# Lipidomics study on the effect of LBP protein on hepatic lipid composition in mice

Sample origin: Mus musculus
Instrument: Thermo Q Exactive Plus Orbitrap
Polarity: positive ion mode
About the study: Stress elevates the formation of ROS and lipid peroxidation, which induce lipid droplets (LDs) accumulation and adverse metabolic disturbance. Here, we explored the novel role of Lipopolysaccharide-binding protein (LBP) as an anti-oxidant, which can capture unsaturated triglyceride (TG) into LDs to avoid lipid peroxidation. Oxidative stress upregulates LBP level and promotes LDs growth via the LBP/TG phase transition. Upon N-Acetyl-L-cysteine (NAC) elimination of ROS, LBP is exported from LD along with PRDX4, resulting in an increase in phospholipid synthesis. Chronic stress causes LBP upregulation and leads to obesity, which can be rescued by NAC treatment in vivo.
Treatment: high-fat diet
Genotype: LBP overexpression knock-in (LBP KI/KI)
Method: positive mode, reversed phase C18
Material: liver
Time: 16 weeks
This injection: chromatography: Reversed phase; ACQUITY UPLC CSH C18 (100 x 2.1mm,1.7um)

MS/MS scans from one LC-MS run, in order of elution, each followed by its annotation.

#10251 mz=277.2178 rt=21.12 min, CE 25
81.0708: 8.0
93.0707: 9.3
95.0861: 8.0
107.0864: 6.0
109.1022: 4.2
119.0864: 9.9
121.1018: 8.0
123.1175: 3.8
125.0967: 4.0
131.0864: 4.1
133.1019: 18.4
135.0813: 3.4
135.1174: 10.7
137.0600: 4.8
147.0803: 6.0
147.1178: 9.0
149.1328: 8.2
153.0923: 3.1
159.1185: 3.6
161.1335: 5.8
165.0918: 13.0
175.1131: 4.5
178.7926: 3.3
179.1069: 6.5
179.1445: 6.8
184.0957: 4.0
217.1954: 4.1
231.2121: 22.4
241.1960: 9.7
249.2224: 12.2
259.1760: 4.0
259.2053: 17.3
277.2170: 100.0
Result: Ion formula C18H29O2+; adduct and structure open. Estimated probability 1.00.
Peaks:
- 81.0708 C6H9+
- 93.0707 C7H9+
- 95.0861 C7H11+
- 107.0864 C8H11+
- 109.1022 C8H13+
- 119.0864 C9H11+
- 121.1018 C9H13+
- 123.1175 C9H15+
- 125.0967 C8H13O+
- 131.0864 C10H11+
- 133.1019 C10H13+
- 135.0813 C9H11O+
- 135.1174 C10H15+
- 137.0600 C8H9O2+
- 147.1178 C11H15+
- 149.1328 C11H17+
- 153.0923 C9H13O2+
- 159.1185 C12H15+
- 161.1335 C12H17+
- 165.0918 C10H13O2+
- 175.1131 C12H15O+
- 179.1445 C12H19O+
- 231.2121 C17H27+
- 249.2224 C17H29O+
- 277.2170 C18H29O2+ (precursor)

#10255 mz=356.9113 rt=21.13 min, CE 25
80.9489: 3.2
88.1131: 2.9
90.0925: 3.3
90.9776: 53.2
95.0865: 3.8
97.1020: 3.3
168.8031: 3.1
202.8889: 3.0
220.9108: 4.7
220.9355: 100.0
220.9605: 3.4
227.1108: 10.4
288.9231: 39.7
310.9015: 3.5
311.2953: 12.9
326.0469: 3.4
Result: No annotation.

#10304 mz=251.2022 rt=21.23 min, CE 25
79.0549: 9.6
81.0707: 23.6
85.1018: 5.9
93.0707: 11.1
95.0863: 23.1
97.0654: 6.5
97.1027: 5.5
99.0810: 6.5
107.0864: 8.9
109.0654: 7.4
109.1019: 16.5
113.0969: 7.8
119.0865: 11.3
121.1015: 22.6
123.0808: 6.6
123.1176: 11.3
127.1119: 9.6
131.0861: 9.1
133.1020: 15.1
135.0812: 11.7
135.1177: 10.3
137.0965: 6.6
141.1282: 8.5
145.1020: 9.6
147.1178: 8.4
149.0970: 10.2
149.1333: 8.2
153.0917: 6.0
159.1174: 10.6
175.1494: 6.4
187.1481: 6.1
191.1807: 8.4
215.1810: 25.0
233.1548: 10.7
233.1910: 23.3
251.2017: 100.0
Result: Ion formula C16H27O2+; adduct and structure open. Estimated probability 1.00.
Peaks:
- 79.0549 C6H7+
- 81.0707 C6H9+
- 85.1018 C6H13+
- 93.0707 C7H9+
- 95.0863 C7H11+
- 97.0654 C6H9O+
- 97.1027 C7H13+
- 99.0810 C6H11O+
- 107.0864 C8H11+
- 109.0654 C7H9O+
- 109.1019 C8H13+
- 113.0969 C7H13O+
- 119.0865 C9H11+
- 121.1015 C9H13+
- 123.0808 C8H11O+
- 123.1176 C9H15+
- 127.1119 C8H15O+
- 131.0861 C10H11+
- 133.1020 C10H13+
- 135.0812 C9H11O+
- 135.1177 C10H15+
- 137.0965 C9H13O+
- 141.1282 C9H17O+
- 147.1178 C11H15+
- 149.0970 C10H13O+
- 149.1333 C11H17+
- 153.0917 C9H13O2+
- 175.1494 C13H19+
- 191.1807 C14H23+
- 215.1810 C16H23+
- 233.1910 C16H25O+
- 251.2017 C16H27O2+ (precursor)

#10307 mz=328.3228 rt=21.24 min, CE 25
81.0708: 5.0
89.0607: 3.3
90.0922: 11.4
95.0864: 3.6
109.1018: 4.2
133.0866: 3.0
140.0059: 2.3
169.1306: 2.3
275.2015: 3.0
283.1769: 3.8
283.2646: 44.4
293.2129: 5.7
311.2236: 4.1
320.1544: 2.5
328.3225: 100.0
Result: Ion formula C20H42NO2+; adduct and structure open. Estimated probability 0.99.
Candidates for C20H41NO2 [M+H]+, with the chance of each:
- 0.25 2-(dimethylamino)ethyl hexadecanoate, CCCCCCCCCCCCCCCC(=O)OCCN(C)C
- 0.07 1-(dimethylamino)ethyl hexadecanoate, CCCCCCCCCCCCCCCC(=O)OC(C)N(C)C
- 0.06 N-ethyl-N-(2-hydroxyethyl)hexadecanamide, CCCCCCCCCCCCCCCC(=O)N(CC)CCO
- 0.62 something else
Peaks:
- 81.0708 C6H9+
- 90.0922 C4H12NO+
- 95.0864 C7H11+
- 109.1018 C8H13+
- 283.2646 C18H35O2+
- 328.3225 C20H42NO2+ (precursor)

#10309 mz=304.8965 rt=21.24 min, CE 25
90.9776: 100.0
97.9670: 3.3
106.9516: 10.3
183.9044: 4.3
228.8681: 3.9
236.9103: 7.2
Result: Unassigned.

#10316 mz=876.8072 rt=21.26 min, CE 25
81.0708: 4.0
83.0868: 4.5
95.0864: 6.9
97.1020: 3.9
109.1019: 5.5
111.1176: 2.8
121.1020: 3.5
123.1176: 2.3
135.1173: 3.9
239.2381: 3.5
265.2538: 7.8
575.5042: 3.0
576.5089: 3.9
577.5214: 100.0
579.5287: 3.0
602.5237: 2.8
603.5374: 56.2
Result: Level 3: TG 52:2 | C55H102O6 | [M+NH4]+. Sum composition; the individual chains are not resolved.
Peaks:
- 81.0708 C6H9+
- 83.0868 C6H11+
- 95.0864 C7H11+
- 109.1019 C8H13+
- 265.2538 C18H33O+
- 603.5374 C39H71O4+

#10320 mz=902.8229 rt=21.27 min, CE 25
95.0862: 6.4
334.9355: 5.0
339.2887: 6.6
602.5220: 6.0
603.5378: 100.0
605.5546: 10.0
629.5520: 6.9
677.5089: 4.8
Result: Level 3: TG 54:3 | C57H104O6 | [M+NH4]+.
Peaks:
- 95.0862 C7H11+
- 603.5378 C39H71O4+
- 605.5546 C39H73O4+

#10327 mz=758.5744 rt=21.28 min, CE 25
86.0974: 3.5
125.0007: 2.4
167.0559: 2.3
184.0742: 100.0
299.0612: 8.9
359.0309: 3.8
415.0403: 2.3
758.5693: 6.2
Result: [M+H]+ of PC 34:2, C42H80NO8P (rule-based lipid annotation).
Peaks:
- 184.0742 C5H15NO4P+
- 758.5693 C42H81NO8P+ (precursor)

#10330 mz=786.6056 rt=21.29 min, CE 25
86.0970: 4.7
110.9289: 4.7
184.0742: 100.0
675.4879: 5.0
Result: Ion formula C44H85NO8P+; adduct and structure open. Likely class: Glycerophospholipids. Estimated probability 1.00.
Peaks:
- 86.0970 C5H12N+
- 184.0742 C5H15NO4P+

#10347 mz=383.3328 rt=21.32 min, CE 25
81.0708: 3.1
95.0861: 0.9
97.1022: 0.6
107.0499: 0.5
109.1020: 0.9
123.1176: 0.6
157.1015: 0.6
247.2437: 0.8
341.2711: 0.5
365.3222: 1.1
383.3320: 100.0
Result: Ion formula C27H43O+; adduct and structure open. Likely class: Steroids and steroid derivatives. Estimated probability 1.00.
Peaks:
- 81.0708 C6H9+
- 95.0861 C7H11+
- 97.1022 C7H13+
- 107.0499 C7H7O+
- 109.1020 C8H13+
- 123.1176 C9H15+
- 157.1015 C12H13+
- 247.2437 C18H31+
- 365.3222 C27H41+
- 383.3320 C27H43O+ (precursor)

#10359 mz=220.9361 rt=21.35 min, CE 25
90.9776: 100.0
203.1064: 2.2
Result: Unassigned.

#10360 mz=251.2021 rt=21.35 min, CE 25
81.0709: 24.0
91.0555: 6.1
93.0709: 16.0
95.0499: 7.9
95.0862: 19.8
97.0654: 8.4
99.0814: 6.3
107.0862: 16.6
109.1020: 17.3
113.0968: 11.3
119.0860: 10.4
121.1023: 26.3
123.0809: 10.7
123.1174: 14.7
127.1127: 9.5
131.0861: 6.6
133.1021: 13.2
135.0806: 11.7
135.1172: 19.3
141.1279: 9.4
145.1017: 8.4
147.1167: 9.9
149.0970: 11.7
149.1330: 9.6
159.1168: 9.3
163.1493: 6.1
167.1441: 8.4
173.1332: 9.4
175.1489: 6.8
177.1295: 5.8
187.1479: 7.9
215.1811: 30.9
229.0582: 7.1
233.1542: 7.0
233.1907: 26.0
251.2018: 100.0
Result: Ion formula C16H27O2+; adduct and structure open. Estimated probability 1.00.
Peaks:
- 81.0709 C6H9+
- 91.0555 C7H7+
- 93.0709 C7H9+
- 95.0499 C6H7O+
- 95.0862 C7H11+
- 97.0654 C6H9O+
- 99.0814 C6H11O+
- 107.0862 C8H11+
- 109.1020 C8H13+
- 113.0968 C7H13O+
- 119.0860 C9H11+
- 121.1023 C9H13+
- 123.0809 C8H11O+
- 123.1174 C9H15+
- 127.1127 C8H15O+
- 131.0861 C10H11+
- 133.1021 C10H13+
- 135.0806 C9H11O+
- 135.1172 C10H15+
- 141.1279 C9H17O+
- 149.0970 C10H13O+
- 149.1330 C11H17+
- 163.1493 C12H19+
- 167.1441 C11H19O+
- 173.1332 C13H17+
- 175.1489 C13H19+
- 177.1295 C12H17O+
- 215.1811 C16H23+
- 251.2018 C16H27O2+ (precursor)

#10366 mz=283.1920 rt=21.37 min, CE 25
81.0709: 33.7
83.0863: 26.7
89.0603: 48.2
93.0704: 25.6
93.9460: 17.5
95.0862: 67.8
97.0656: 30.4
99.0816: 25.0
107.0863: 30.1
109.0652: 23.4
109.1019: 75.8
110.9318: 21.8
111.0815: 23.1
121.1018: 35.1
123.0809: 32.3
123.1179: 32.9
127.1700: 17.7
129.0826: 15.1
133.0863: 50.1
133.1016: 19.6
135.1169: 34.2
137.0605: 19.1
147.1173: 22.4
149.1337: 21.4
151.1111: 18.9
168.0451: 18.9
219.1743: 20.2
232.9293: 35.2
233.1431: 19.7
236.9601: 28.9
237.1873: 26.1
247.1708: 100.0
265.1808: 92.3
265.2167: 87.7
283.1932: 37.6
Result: Ion formula C16H27O4+; adduct and structure open. Estimated probability 0.99.
Peaks:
- 81.0709 C6H9+
- 83.0863 C6H11+
- 93.0704 C7H9+
- 95.0862 C7H11+
- 97.0656 C6H9O+
- 99.0816 C6H11O+
- 107.0863 C8H11+
- 109.0652 C7H9O+
- 109.1019 C8H13+
- 111.0815 C7H11O+
- 121.1018 C9H13+
- 123.0809 C8H11O+
- 123.1179 C9H15+
- 133.1016 C10H13+
- 137.0605 C8H9O2+
- 147.1173 C11H15+
- 149.1337 C11H17+
- 237.1873 C15H25O2+
- 247.1708 C16H23O2+
- 283.1932 C16H27O4+ (precursor)

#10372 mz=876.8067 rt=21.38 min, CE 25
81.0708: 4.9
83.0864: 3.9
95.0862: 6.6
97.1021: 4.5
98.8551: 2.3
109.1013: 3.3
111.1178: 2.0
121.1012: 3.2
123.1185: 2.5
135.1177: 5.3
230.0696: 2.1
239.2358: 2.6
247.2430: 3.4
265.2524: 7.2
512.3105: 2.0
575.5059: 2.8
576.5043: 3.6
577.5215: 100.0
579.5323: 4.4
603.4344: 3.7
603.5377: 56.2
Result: Level 3: TG 52:2 | C55H102O6 | [M+NH4]+.
Peaks:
- 81.0708 C6H9+
- 95.0862 C7H11+
- 97.1021 C7H13+
- 135.1177 C10H15+
- 577.5215 C37H69O4+
- 603.5377 C39H71O4+

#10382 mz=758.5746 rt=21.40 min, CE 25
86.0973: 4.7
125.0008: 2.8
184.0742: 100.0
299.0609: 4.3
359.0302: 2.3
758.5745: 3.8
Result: Fragments are those of a phosphatidylcholine. Mass fits PC 34:2, C42H80NO8P, as [M+H]+. Sum composition; the individual chains are not resolved.
Peaks:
- 86.0973 C5H12N+
- 184.0742 C5H15NO4P+
- 758.5745 C42H81NO8P+ (precursor)

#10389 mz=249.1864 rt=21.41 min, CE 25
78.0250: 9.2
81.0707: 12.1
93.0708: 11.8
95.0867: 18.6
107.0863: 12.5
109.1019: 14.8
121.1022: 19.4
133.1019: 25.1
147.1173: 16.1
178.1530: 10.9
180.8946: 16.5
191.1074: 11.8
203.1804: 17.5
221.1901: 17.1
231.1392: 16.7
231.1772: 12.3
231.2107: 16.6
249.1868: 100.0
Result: Ion formula C16H25O2+; adduct and structure open. Estimated probability 0.99.
Peaks:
- 81.0707 C6H9+
- 93.0708 C7H9+
- 95.0867 C7H11+
- 107.0863 C8H11+
- 109.1019 C8H13+
- 121.1022 C9H13+
- 133.1019 C10H13+
- 147.1173 C11H15+
- 191.1074 C12H15O2+
- 203.1804 C15H23+
- 231.1772 C16H23O+
- 249.1868 C16H25O2+ (precursor)

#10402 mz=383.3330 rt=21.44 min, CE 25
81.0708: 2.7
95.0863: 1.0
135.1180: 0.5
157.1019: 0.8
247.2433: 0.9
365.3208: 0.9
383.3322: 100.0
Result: Ion C27H43O+, likely [M+H]+ of C27H42O; structure open. Likely class: Steroids and steroid derivatives. Estimated probability 0.80.
Candidates, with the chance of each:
- 0.51 3,5-cholestadien-7-one, CC(C)CCCC(C)C1CCC2C3C(=O)C=C4C=CCCC4(C)C3CCC12C as [M+H]+
- 0.13 CC(C)CCCC(C)C1CCC2C3=CC=C4CC(=O)CCC4(C)C3CCC21C as [M+H]+
- 0.04 7-Oxocholesterol, CC(C)CCCC(C)C1CCC2C3C(=O)C=C4CC(O)CCC4(C)C3CCC12C as [M+H-H2O]+
- 0.04 CC(C)CCCC(C)C1CCC2C3C(C=O)=C4C=CCCC4(C)C3CCC12C as [M+H]+
- 0.28 something else
Peaks:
- 81.0708 C6H9+
- 95.0863 C7H11+
- 135.1180 C10H15+
- 157.1019 C12H13+
- 247.2433 C18H31+
- 383.3322 C27H43O+ (precursor)

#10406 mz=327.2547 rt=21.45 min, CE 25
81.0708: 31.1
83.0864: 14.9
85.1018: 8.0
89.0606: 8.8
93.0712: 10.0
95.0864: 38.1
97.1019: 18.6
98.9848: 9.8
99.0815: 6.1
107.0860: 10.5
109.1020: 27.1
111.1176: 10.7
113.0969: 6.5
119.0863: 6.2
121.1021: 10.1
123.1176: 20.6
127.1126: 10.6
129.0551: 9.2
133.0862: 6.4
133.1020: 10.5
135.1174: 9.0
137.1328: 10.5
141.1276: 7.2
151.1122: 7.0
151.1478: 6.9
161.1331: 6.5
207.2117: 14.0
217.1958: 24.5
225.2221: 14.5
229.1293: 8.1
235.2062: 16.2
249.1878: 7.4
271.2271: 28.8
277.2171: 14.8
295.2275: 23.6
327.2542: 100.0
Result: Ion formula C19H35O4+; adduct and structure open. Estimated probability 0.98.
Peaks:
- 81.0708 C6H9+
- 83.0864 C6H11+
- 85.1018 C6H13+
- 93.0712 C7H9+
- 95.0864 C7H11+
- 97.1019 C7H13+
- 99.0815 C6H11O+
- 107.0860 C8H11+
- 109.1020 C8H13+
- 111.1176 C8H15+
- 113.0969 C7H13O+
- 119.0863 C9H11+
- 121.1021 C9H13+
- 123.1176 C9H15+
- 127.1126 C8H15O+
- 129.0551 C6H9O3+
- 133.1020 C10H13+
- 135.1174 C10H15+
- 137.1328 C10H17+
- 151.1122 C10H15O+
- 161.1331 C12H17+
- 207.2117 C15H27+
- 249.1878 C16H25O2+
- 327.2542 C19H35O4+ (precursor)
